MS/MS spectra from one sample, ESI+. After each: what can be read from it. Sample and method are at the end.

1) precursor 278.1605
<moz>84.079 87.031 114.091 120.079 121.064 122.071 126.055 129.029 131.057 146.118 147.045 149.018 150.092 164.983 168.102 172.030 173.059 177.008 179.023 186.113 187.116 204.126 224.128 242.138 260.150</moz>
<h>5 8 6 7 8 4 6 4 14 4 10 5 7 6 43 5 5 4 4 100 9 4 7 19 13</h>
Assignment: Ion C12H24NO6+, likely [M+H]+ of C12H23NO6; structure open. Retention 1.2 min.

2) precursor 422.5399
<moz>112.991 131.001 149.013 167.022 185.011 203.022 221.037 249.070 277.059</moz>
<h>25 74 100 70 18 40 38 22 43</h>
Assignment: No confident match or formula. Retention 1.7 min.

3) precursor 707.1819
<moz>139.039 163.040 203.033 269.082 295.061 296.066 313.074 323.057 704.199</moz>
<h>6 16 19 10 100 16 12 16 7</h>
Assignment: Ion C32H35O18+, likely [M+H]+ of C32H34O18; structure open. Retention 2.3 min.
Ranked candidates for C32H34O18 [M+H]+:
O=C(OC1CC(O)(C(=O)O)CC(O)C1O)C1=Cc2cc(O)c(O)cc2C(c2ccc(O)c(O)c2)C1C(=O)OC1CC(O)(C(=O)O)CC(O)C1O (0.38)
O=C(C=Cc1ccc(O)c2c1C(C(=O)OC1CC(O)(C(=O)O)CC(O)C1O)C(c1ccc(O)c(O)c1)O2)OC1CC(O)(C(=O)O)CC(O)C1O (0.12)
O=C(C=Cc1cc(O)c2c(c1)C(c1ccc(O)c(O)c1)C(C(=O)OC1CC(O)(C(=O)O)CC(O)C1O)O2)OC1CC(O)(C(=O)O)CC(O)C1O (0.09)
O=C(C=Cc1cc(O)c2c(c1)C(C(=O)OC1CC(O)(C(=O)O)CC(O)C1O)C(c1ccc(O)c(O)c1)O2)OC1CC(O)(C(=O)O)CC(O)C1O (0.05)
something else (0.36)

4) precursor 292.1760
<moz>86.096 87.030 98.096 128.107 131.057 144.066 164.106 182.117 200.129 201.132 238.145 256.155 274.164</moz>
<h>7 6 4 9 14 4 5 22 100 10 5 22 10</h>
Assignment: Ion C13H26NO6+, likely [M+H]+ of C13H25NO6; structure open. Retention 2.6 min.

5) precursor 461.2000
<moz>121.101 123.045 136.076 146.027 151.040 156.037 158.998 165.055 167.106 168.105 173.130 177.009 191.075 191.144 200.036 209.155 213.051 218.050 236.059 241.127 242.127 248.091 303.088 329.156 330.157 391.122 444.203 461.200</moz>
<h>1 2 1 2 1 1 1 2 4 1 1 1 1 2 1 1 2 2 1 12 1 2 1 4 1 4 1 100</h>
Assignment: Composition C19H34NaO11+; not identified further. Likely class: Fatty Acyls. This ion alone may not settle the call. Retention 2.9 min.

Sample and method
Organism: Malus domestica
Mass spectrometer: maXis
Method: maXis Impact HD, C18, positive
Strain: Newtown Pippin
Extract: ethanol-water (9:1)
Material: apple cider
Keywords: apple cider
